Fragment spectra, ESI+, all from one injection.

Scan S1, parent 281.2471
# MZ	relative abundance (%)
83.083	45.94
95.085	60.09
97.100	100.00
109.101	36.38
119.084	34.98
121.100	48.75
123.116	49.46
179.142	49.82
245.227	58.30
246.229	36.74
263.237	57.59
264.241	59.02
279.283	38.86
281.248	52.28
Main product ions: 263.237 C18H31O+, 245.227 C18H29+, 97.100 C7H13+, 95.085 C7H11+. Composition C18H33O2+; not identified further. Likely class: Fatty Acyls. Confidence 1.00. Elutes at 354 s.

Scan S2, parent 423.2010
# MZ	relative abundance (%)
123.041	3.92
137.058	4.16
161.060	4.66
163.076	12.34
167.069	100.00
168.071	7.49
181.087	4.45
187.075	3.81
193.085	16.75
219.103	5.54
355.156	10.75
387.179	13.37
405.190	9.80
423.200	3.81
Composition C22H31O8+; not identified further. Another ion of the same compound would help confirm this. Confidence 0.93. Elutes at 172 s.

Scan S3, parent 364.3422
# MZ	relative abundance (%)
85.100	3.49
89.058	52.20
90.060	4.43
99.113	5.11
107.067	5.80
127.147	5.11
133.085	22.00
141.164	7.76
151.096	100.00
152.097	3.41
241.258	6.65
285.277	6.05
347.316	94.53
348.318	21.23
Composition C20H46NO4+; not identified further. Another ion of the same compound would help confirm this. Confidence 0.93. Elutes at 431 s.

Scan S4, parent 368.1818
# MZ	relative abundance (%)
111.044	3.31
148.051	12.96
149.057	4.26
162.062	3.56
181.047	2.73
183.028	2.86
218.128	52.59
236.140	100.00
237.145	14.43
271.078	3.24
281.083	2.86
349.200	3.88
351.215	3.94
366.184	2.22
Fragments: 218.128 C12H16N3O+, 148.051 C7H6N3O+. Likely formula C17H25N3O6 ([M+H]+, ion C17H26N3O6+). Likely class: Pyrimidine nucleosides. Confidence 0.93. Elutes at 162 s.
Chance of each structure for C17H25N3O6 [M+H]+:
CCCCCC(O)c1cnc2ccn(C3OC(CO)C(O)C3O)c(=O)n12 (in silico), p=15%
other, p=85%

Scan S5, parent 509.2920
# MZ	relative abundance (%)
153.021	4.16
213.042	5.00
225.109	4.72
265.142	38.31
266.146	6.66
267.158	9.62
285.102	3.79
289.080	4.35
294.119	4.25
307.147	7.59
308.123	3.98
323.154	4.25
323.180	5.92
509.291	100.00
Composition C22H46NaO11+; not identified further. Another ion of the same compound would help confirm this. Confidence 0.92. Elutes at 174 s.
